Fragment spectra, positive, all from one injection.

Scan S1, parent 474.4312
- 81.0701 [8] C6H9+
- 85.0649 [3]
- 91.0543 [4] C7H7+
- 93.0700 [11] C7H9+
- 95.0856 [7] C7H11+
- 105.0701 [14] C8H9+
- 107.0856 [8] C8H11+
- 109.1014 [5] C8H13+
- 110.0966 [44] C7H12N+
- 119.0856 [12] C9H11+
- 121.1012 [9] C9H13+
- 131.0858 [5] C10H11+
- 133.1011 [8] C10H13+
- 145.1013 [29] C11H13+
- 149.1324 [4]
- 156.1385 [4] C9H18NO+
- 159.1172 [27] C12H15+
- 161.1328 [100] C12H17+
- 173.1323 [4] C13H17+
- 200.1647 [26] C11H22NO2+
- 201.1640 [81] C15H21+
- 218.1910 [4]
- 219.1746 [9] C15H23O+
- 236.2012 [32] C15H26NO+
- 256.2639 [47] C16H34NO+
- 348.3272 [2]
- 384.4491 [2]
- 474.4274 [25] C31H56NO2+ precursor
ID: Best ion formula, uncertain: C31H56NO2+. tR 759 s.

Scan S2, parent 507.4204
- 81.0701 [81] C6H9+
- 93.0701 [60] C7H9+
- 95.0857 [100] C7H11+
- 105.0701 [54] C8H9+
- 107.0857 [79] C8H11+
- 109.1013 [63] C8H13+
- 119.0857 [60] C9H11+
- 121.1014 [97] C9H13+
- 123.1170 [26] C9H15+
- 131.0858 [27] C10H11+
- 133.1012 [68] C10H13+
- 135.1172 [47] C10H15+
- 145.1012 [35] C11H13+
- 147.1170 [54] C11H15+
- 149.1330 [35] C11H17+
- 157.1013 [28] C12H13+
- 159.1169 [59] C12H15+
- 161.1329 [69] C12H17+
- 163.1485 [32] C12H19+
- 171.1175 [32] C13H15+
- 173.1325 [51] C13H17+
- 175.1483 [38] C13H19+
- 185.1326 [26] C14H17+
- 187.1481 [42] C14H19+
- 201.1642 [33] C15H21+
- 213.1648 [28] C16H21+
- 371.1639 [48]
- 489.4093 [30] C35H53O+ loss of H2O
ID: The ion is best explained as C35H55O2+. tR 733 s.

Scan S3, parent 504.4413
- 79.0545 [12] C6H7+
- 81.0701 [41] C6H9+
- 93.0700 [39] C7H9+
- 95.0856 [49] C7H11+
- 105.0700 [36] C8H9+
- 107.0856 [51] C8H11+
- 109.1013 [35] C8H13+
- 119.0857 [37] C9H11+
- 121.1013 [49] C9H13+
- 123.1169 [14] C9H15+
- 125.0962 [20] C8H13O+
- 133.1013 [31] C10H13+
- 135.1169 [27] C10H15+
- 145.1013 [22] C11H13+
- 147.1169 [39] C11H15+
- 149.1326 [28] C11H17+
- 159.1170 [34] C12H15+
- 161.1326 [100] C12H17+
- 163.1482 [15] C12H19+
- 173.1326 [26] C13H17+
- 175.1483 [19] C13H19+
- 187.1483 [17] C14H19+
- 189.1640 [14] C14H21+
- 201.1639 [14] C15H21+
- 213.1639 [10] C16H21+
- 215.1798 [14] C16H23+
- 229.1953 [22] C17H25+
- 440.3894 [11] C30H50NO+ loss of C2H8O2
ID: The ion is C32H58NO3+. tR 741 s.

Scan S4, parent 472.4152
- 79.0544 [13] C6H7+
- 81.0701 [46] C6H9+
- 93.0700 [42] C7H9+
- 95.0856 [53] C7H11+
- 105.0700 [39] C8H9+
- 107.0856 [55] C8H11+
- 109.1013 [36] C8H13+
- 110.0966 [14]
- 119.0857 [40] C9H11+
- 121.1013 [51] C9H13+
- 123.1169 [16] C9H15+
- 125.0962 [23] C8H13O+
- 133.1013 [32] C10H13+
- 135.1169 [29] C10H15+
- 145.1013 [23] C11H13+
- 147.1169 [43] C11H15+
- 149.1326 [32] C11H17+
- 159.1171 [37] C12H15+
- 161.1327 [100] C12H17+
- 163.1483 [14] C12H19+
- 173.1327 [25] C13H17+
- 175.1485 [21] C13H19+
- 187.1483 [18] C14H19+
- 189.1638 [12] C14H21+
- 201.1640 [13] C15H21+
- 215.1798 [15] C16H23+
- 229.1953 [21] C17H25+
- 440.3890 [30] C30H50NO+ loss of CH4O
ID: The ion is C31H54NO2+. tR 743 s.

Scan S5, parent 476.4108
- 79.0545 [13] C6H7+
- 81.0702 [73] C6H9+
- 83.0857 [11] C6H11+
- 93.0702 [38] C7H9+
- 95.0857 [100] C7H11+
- 97.1012 [9] C7H13+
- 105.0701 [20] C8H9+
- 107.0858 [52] C8H11+
- 109.1013 [62] C8H13+
- 113.0964 [10] C7H13O+
- 119.0858 [25] C9H11+
- 121.1014 [71] C9H13+
- 123.1170 [37] C9H15+
- 133.1015 [31] C10H13+
- 135.1170 [50] C10H15+
- 137.1328 [24] C10H17+
- 145.1010 [11] C11H13+
- 147.1169 [28] C11H15+
- 149.1328 [50] C11H17+
- 159.1171 [13] C12H15+
- 161.1328 [27] C12H17+
- 163.1484 [44] C12H19+
- 173.1328 [12] C13H17+
- 175.1487 [20] C13H19+
- 177.1641 [12] C13H21+
- 189.1641 [21] C14H21+
- 217.1947 [9] C16H25+
- 231.2107 [18] C17H27+
ID: C30H54NO3+; most likely C30H50O3 as [M+NH4]+. No structure assigned. Class: Prenol lipids. tR 728 s.

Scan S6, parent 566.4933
- 81.0701 [37] C6H9+
- 93.0701 [30] C7H9+
- 95.0856 [32] C7H11+
- 105.0702 [37] C8H9+
- 107.0857 [28] C8H11+
- 109.1014 [21] C8H13+
- 110.0966 [63] C7H12N+
- 119.0858 [28] C9H11+
- 121.1014 [43] C9H13+
- 123.1169 [9] C9H15+
- 133.1015 [21] C10H13+
- 135.1171 [18] C10H15+
- 145.1015 [11] C11H13+
- 147.1172 [25] C11H15+
- 149.1330 [17] C11H17+
- 159.1172 [23] C12H15+
- 161.1328 [100] C12H17+
- 173.1329 [19] C13H17+
- 175.1488 [11] C13H19+
- 187.1484 [14] C14H19+
- 199.1489 [9] C15H19+
- 213.1635 [16] C16H21+
- 226.9525 [12]
- 229.1955 [18] C17H25+
- 269.2263 [27] C20H29+
- 287.2377 [15] C20H31O+
- 304.2637 [59] C20H34NO+
- 566.4942 [25] C38H64NO2+ precursor
ID: Best ion formula, uncertain: C38H64NO2+. tR 781 s.

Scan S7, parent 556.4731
- 79.0545 [17] C6H7+
- 81.0701 [100] C6H9+
- 91.0543 [13] C7H7+
- 93.0700 [51] C7H9+
- 95.0856 [92] C7H11+
- 105.0701 [28] C8H9+
- 107.0857 [66] C8H11+
- 109.0649 [11] C7H9O+
- 109.1013 [62] C8H13+
- 115.0755 [12] C6H11O2+
- 119.0857 [36] C9H11+
- 121.1013 [87] C9H13+
- 123.1170 [35] C9H15+
- 130.1592 [21] C8H20N+
- 133.1013 [39] C10H13+
- 135.1170 [60] C10H15+
- 141.0913 [15] C8H13O2+
- 145.1013 [15] C11H13+
- 147.1170 [35] C11H15+
- 149.1327 [62] C11H17+
- 159.1171 [32] C12H15+
- 161.1327 [36] C12H17+
- 163.1484 [40] C12H19+
- 173.1328 [16] C13H17+
- 175.1483 [22] C13H19+
- 177.1277 [16] C12H17O+
- 189.1639 [20] C14H21+
- 390.3735 [21] C26H48NO+
ID: The ion is C36H62NO3+. tR 779 s.

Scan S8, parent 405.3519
- 81.0700 [22] C6H9+
- 95.0856 [28] C7H11+
- 105.0700 [9] C8H9+
- 107.0857 [22] C8H11+
- 109.1015 [17] C8H13+
- 119.0860 [12] C9H11+
- 121.1013 [22] C9H13+
- 123.1169 [9] C9H15+
- 133.1011 [10] C10H13+
- 135.1171 [13] C10H15+
- 145.1016 [11] C11H13+
- 147.1171 [14] C11H15+
- 149.1328 [16] C11H17+
- 159.1171 [23] C12H15+
- 161.1329 [26] C12H17+
- 163.1484 [13] C12H19+
- 173.1326 [17] C13H17+
- 175.1481 [17] C13H19+
- 177.1641 [8] C13H21+
- 187.1486 [7] C14H19+
- 189.1637 [11] C14H21+
- 201.1640 [8] C15H21+
- 213.1642 [8] C16H21+
- 227.1802 [12] C17H23+
- 229.1959 [14] C17H25+
- 241.1954 [14] C18H25+
- 243.2121 [11]
- 405.3524 [100] C30H45+ precursor
ID: The ion is C30H45+. tR 745 s.
Chance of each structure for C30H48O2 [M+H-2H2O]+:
  Ganodermadiol, CC(=CCCC(C)C1CCC2(C)C3=CCC4C(C)(CCC(O)C4(C)C)C3=CCC12C)CO: 0.11
  something else: 0.89

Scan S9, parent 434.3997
- 81.0700 [5] C6H9+
- 84.0809 [2]
- 88.0759 [2]
- 91.0543 [11] C7H7+
- 93.0700 [100] C7H9+
- 95.0493 [3]
- 97.1008 [1]
- 98.0966 [3]
- 102.0914 [2]
- 105.0698 [7] C8H9+
- 107.0857 [4]
- 109.0646 [1]
- 109.1014 [4] C8H13+
- 110.0965 [22] C7H12N+
- 125.0963 [3]
- 133.1013 [78] C10H13+
- 150.1280 [13] C10H16N+
- 151.1120 [37] C10H15O+
- 168.1385 [54] C10H18NO+
- 284.2953 [53] C18H38NO+
- 429.7657 [1]
- 434.3997 [4] C28H52NO2+ precursor
ID: Best ion formula, uncertain: C28H52NO2+. tR 747 s.

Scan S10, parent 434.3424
- 81.0702 [1]
- 83.0856 [2]
- 91.0544 [100] C7H7+
- 95.0857 [1]
- 106.0653 [7] C7H8N+
- 120.0809 [9] C8H10N+
- 166.0777 [4]
- 179.0857 [1]
- 181.1013 [25] C14H13+
- 198.1281 [2]
- 434.3425 [94] C30H44NO+ precursor
ID: Best ion formula, uncertain: C30H44NO+. tR 735 s.

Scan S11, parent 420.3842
- 83.0858 [1]
- 87.9772 [6]
- 95.0857 [2]
- 99.0807 [2]
- 128.1435 [2]
- 130.1592 [100] C8H20N+
- 152.9649 [3]
- 156.1383 [1]
- 165.1276 [3]
- 173.9893 [1]
- 198.1858 [2]
- 212.2010 [1]
- 220.9527 [3]
- 237.9803 [2]
- 240.2324 [1]
- 291.2317 [5] C19H31O2+
- 296.2587 [2]
- 322.3109 [19] C21H40NO+ loss of C6H10O
- 402.3722 [1]
- 420.3844 [71] C27H50NO2+ precursor
ID: C27H50NO2+; most likely C27H49NO2 as [M+H]+. No structure assigned. Class: Fatty Acyls. tR 762 s.
Chance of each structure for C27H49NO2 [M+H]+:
  CCCCCCCCNC(=O)CCCCCCCCc1oc(CCCCC)cc1C (in silico): 0.11
  something else: 0.89

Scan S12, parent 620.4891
- 79.0546 [26] C6H7+
- 81.0702 [72] C6H9+
- 85.0650 [26] C5H9O+
- 91.0544 [24] C7H7+
- 93.0701 [85] C7H9+
- 95.0857 [66] C7H11+
- 99.0442 [56] C5H7O2+
- 105.0700 [61] C8H9+
- 107.0857 [100] C8H11+
- 109.0649 [31] C7H9O+
- 109.1013 [34] C8H13+
- 115.0755 [28] C6H11O2+
- 119.0858 [51] C9H11+
- 121.1013 [68] C9H13+
- 123.0806 [24] C8H11O+
- 125.0963 [31] C8H13O+
- 131.0856 [23] C10H11+
- 133.1013 [59] C10H13+
- 135.1168 [26] C10H15+
- 145.1013 [33] C11H13+
- 147.1171 [37] C11H15+
- 149.0967 [21] C10H13O+
- 149.1328 [27] C11H17+
- 159.1171 [61] C12H15+
- 161.1328 [86] C12H17+
- 167.1068 [32] C10H15O2+
- 173.1331 [20] C13H17+
- 175.1484 [20] C13H19+
ID: Best ion formula, uncertain: C37H66NO6+. tR 746 s.

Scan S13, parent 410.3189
- 81.0702 [24] C6H9+
- 93.0701 [8] C7H9+
- 95.0858 [18] C7H11+
- 105.0702 [5] C8H9+
- 107.0857 [10] C8H11+
- 109.1013 [13] C8H13+
- 121.1013 [10] C9H13+
- 123.1171 [7] C9H15+
- 135.1170 [12] C10H15+
- 147.1169 [4] C11H15+
- 149.1326 [5] C11H17+
- 150.0679 [14] C9H10O2+•
- 151.0756 [100] C9H11O2+
- 152.0835 [9]
- 161.1329 [4] C12H17+
- 163.1486 [5] C12H19+
- 164.0836 [6]
- 177.0916 [4]
- 177.1641 [4] C13H21+
- 189.0913 [33] C12H13O2+
- 191.1069 [32] C12H15O2+
- 203.1070 [14] C13H15O2+
- 205.1221 [6] C13H17O2+
- 206.1306 [10] C13H18O2+•
- 217.1227 [4] C14H17O2+
- 229.1237 [5]
- 231.1385 [4] C15H19O2+
- 410.3175 [20] C28H42O2+ precursor
ID: The ion is best explained as C28H42O2+. tR 727 s.

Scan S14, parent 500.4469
- 81.0701 [7] C6H9+
- 91.0542 [3]
- 93.0700 [14] C7H9+
- 95.0857 [8] C7H11+
- 97.1013 [3]
- 105.0700 [15] C8H9+
- 107.0857 [7] C8H11+
- 109.1014 [4] C8H13+
- 110.0966 [41] C7H12N+
- 119.0856 [11] C9H11+
- 121.1014 [9] C9H13+
- 131.0856 [6] C10H11+
- 133.1013 [7] C10H13+
- 135.1167 [3]
- 145.1013 [26] C11H13+
- 149.1326 [6] C11H17+
- 159.1170 [28] C12H15+
- 161.1327 [100] C12H17+
- 173.1328 [5] C13H17+
- 175.1485 [3]
- 201.1640 [68] C15H21+
- 218.1909 [5] C15H24N+
- 219.1744 [11] C15H23O+
- 236.2012 [33] C15H26NO+
- 247.2422 [3]
- 265.2527 [3]
- 282.2795 [8] C18H36NO+
- 500.4482 [17] C33H58NO2+ precursor
ID: The ion is C33H58NO2+. tR 760 s.

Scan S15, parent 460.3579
- 81.0701 [3]
- 83.0858 [1]
- 91.0543 [100] C7H7+
- 95.0856 [3]
- 106.0652 [8] C7H8N+
- 108.0808 [2]
- 109.1013 [2]
- 117.0700 [2]
- 120.0809 [9] C8H10N+
- 165.0700 [1]
- 166.0779 [4]
- 179.0858 [1]
- 181.1013 [25] C14H13+
- 196.1122 [1]
- 198.1278 [3]
- 266.1542 [1]
- 280.1696 [1]
- 294.1854 [1]
- 308.2013 [1]
- 460.3579 [64] C32H46NO+ precursor
ID: Best ion formula, uncertain: C32H46NO+. tR 739 s.

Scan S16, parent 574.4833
- 79.0545 [15] C6H7+
- 81.0701 [65] C6H9+
- 85.0649 [41] C5H9O+
- 93.0699 [60] C7H9+
- 95.0856 [100] C7H11+
- 105.0700 [32] C8H9+
- 107.0856 [70] C8H11+
- 109.1013 [62] C8H13+
- 113.0598 [15] C6H9O2+
- 119.0854 [41] C9H11+
- 121.1013 [90] C9H13+
- 123.1170 [34] C9H15+
- 125.0962 [19] C8H13O+
- 133.1013 [60] C10H13+
- 135.1169 [64] C10H15+
- 145.1014 [23] C11H13+
- 147.1171 [47] C11H15+
- 149.1325 [55] C11H17+
- 159.1171 [39] C12H15+
- 161.1326 [43] C12H17+
- 163.1481 [42] C12H19+
- 173.1325 [34] C13H17+
- 175.1483 [30] C13H19+
- 187.1483 [27] C14H19+
- 189.1641 [31] C14H21+
- 201.1637 [19] C15H21+
- 203.1805 [18] C15H23+
- 215.1797 [15] C16H23+
ID: Level 4: C36H60O4 | [M+NH4]+. tR 737 s.

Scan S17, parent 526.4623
- 79.0545 [17] C6H7+
- 81.0701 [96] C6H9+
- 85.0650 [45] C5H9O+
- 91.0543 [19] C7H7+
- 93.0700 [88] C7H9+
- 95.0857 [100] C7H11+
- 105.0701 [80] C8H9+
- 107.0857 [75] C8H11+
- 109.1014 [66] C8H13+
- 113.0963 [13] C7H13O+
- 119.0857 [56] C9H11+
- 121.1013 [99] C9H13+
- 123.1170 [42] C9H15+
- 133.1013 [47] C10H13+
- 135.1170 [56] C10H15+
- 145.1014 [22] C11H13+
- 147.1170 [46] C11H15+
- 149.1327 [62] C11H17+
- 159.1171 [33] C12H15+
- 161.1327 [59] C12H17+
- 163.1483 [53] C12H19+
- 173.1327 [25] C13H17+
- 175.1484 [31] C13H19+
- 177.1641 [14] C13H21+
- 187.1484 [17] C14H19+
- 189.1641 [25] C14H21+
- 203.1796 [14] C15H23+
- 231.2112 [14] C17H27+
ID: C35H60NO2+ fits the precursor and fragments; [M+H]+ of C35H59NO2. Structure not assigned. tR 756 s.

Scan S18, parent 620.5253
- 79.0545 [25] C6H7+
- 81.0701 [65] C6H9+
- 85.0650 [25] C5H9O+
- 93.0701 [74] C7H9+
- 95.0857 [58] C7H11+
- 105.0701 [62] C8H9+
- 107.0857 [100] C8H11+
- 109.0650 [21] C7H9O+
- 109.1014 [30] C8H13+
- 119.0857 [50] C9H11+
- 121.1014 [62] C9H13+
- 123.0806 [22] C8H11O+
- 125.0963 [23] C8H13O+
- 131.0857 [22] C10H11+
- 133.1014 [47] C10H13+
- 135.1169 [25] C10H15+
- 145.1013 [35] C11H13+
- 147.1170 [35] C11H15+
- 149.1327 [27] C11H17+
- 157.1015 [23] C12H13+
- 159.1171 [94] C12H15+
- 161.1327 [87] C12H17+
- 167.1070 [22] C10H15O2+
- 173.1329 [23] C13H17+
- 175.1485 [23] C13H19+
- 177.1275 [23] C12H17O+
- 199.1485 [21] C15H19+
- 201.1643 [28] C15H21+
ID: Best ion formula, uncertain: C38H70NO5+. tR 743 s.

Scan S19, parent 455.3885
- 81.0701 [83] C6H9+
- 85.0649 [47] C5H9O+
- 93.0700 [64] C7H9+
- 95.0856 [100] C7H11+
- 105.0700 [51] C8H9+
- 107.0856 [93] C8H11+
- 109.1013 [70] C8H13+
- 119.0857 [64] C9H11+
- 121.1013 [92] C9H13+
- 123.1169 [39] C9H15+
- 125.0962 [57] C8H13O+
- 133.1013 [56] C10H13+
- 135.1169 [59] C10H15+
- 145.1013 [36] C11H13+
- 147.1169 [63] C11H15+
- 149.1327 [63] C11H17+
- 159.1170 [53] C12H15+
- 161.1326 [93] C12H17+
- 163.1483 [38] C12H19+
- 173.1327 [47] C13H17+
- 175.1483 [43] C13H19+
- 187.1482 [41] C14H19+
- 189.1639 [32] C14H21+
- 201.1639 [28] C15H21+
- 215.1797 [33] C16H23+
- 229.1955 [32] C17H25+
- 423.3627 [47] C30H47O+ loss of CH4O
- 455.3893 [58] C31H51O2+ precursor
ID: The ion is C31H51O2+. Class: Prenol lipids. tR 743 s.

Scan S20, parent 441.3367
- 79.0546 [5] C6H7+
- 81.0702 [42] C6H9+
- 93.0700 [7] C7H9+
- 95.0857 [22] C7H11+
- 105.0700 [4]
- 107.0856 [9] C8H11+
- 109.1014 [14] C8H13+
- 119.0854 [7] C9H11+
- 121.1013 [10] C9H13+
- 123.1171 [6] C9H15+
- 133.1015 [5] C10H13+
- 135.0804 [5] C9H11O+
- 135.1170 [8] C10H15+
- 137.1326 [4] C10H17+
- 139.0755 [6] C8H11O2+
- 147.1169 [6] C11H15+
- 149.1327 [7] C11H17+
- 161.1325 [4] C12H17+
- 163.0759 [11] C10H11O2+
- 163.1483 [4] C12H19+
- 165.0913 [100] C10H13O2+
- 181.0857 [9] C10H13O3+
- 189.1643 [4] C14H21+
- 203.1066 [4] C13H15O2+
- 205.1226 [16] C13H17O2+
- 231.1385 [4] C15H19O2+
- 324.3275 [12]
- 423.3261 [5] C29H43O2+ loss of H2O
ID: C29H45O3+; most likely C29H44O3 as [M+H]+. No structure assigned. Class: Prenol lipids. tR 738 s.
Chance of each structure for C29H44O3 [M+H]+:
  Vatiquinone, CC(C)=CCCC(C)=CCCC(C)=CCCC(C)(O)CCC1=C(C)C(=O)C(C)=C(C)C1=O: 0.41
  13'-hydroxy-alpha-tocotrienol, CC(=CCCC(C)=CCCC(C)=CCCC1(C)CCc2c(C)c(O)c(C)c(C)c2O1)CO: 0.13
  CC(C)=CCCC(C)=CCCC(C)=CCCC1(C)CCc2c(CO)c(O)c(C)c(C)c2O1: 0.06
  something else: 0.40

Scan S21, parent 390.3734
- 79.0545 [3]
- 81.0701 [15] C6H9+
- 93.0700 [3]
- 95.0856 [16] C7H11+
- 100.0757 [3]
- 107.0856 [3]
- 109.1013 [7] C8H13+
- 121.1012 [3]
- 123.1169 [3]
- 128.1434 [14] C8H18N+
- 130.1591 [100] C8H20N+
- 135.1168 [2]
- 156.1384 [9] C9H18NO+
- 184.1698 [2]
- 198.1853 [11] C12H24NO+
- 212.2010 [9] C13H26NO+
- 226.2168 [8] C14H28NO+
- 240.2323 [7] C15H30NO+
- 252.2323 [2]
- 254.2481 [7] C16H32NO+
- 266.2480 [3]
- 268.2635 [7] C17H34NO+
- 280.2637 [3]
- 282.2793 [5] C18H36NO+
- 294.2793 [3]
- 296.2950 [3]
- 308.2949 [3]
- 390.3735 [81] C26H48NO+ precursor
ID: C26H48NO+; most likely C26H47NO as [M+H]+. No structure assigned. Class: Fatty Acyls. tR 742 s.
Chance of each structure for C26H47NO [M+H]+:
  N-octyloctadeca-9,12,15-trienamide, CCC=CCC=CCC=CCCCCCCCC(=O)NCCCCCCCC: 0.44
  CCC=CCC=CCC=CCCCCCCCC(=O)N(CCCC)CCCC (in silico): 0.03
  something else: 0.53

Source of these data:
Source given for the study: environmental samples
Acquired on: Q Exactive
Material: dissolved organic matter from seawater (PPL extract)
Extract: solid phase extraction (PPL), methanol
Method: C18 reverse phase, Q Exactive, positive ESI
Setting: Station M
Dataset: Lab ETNP 2017 and 2018
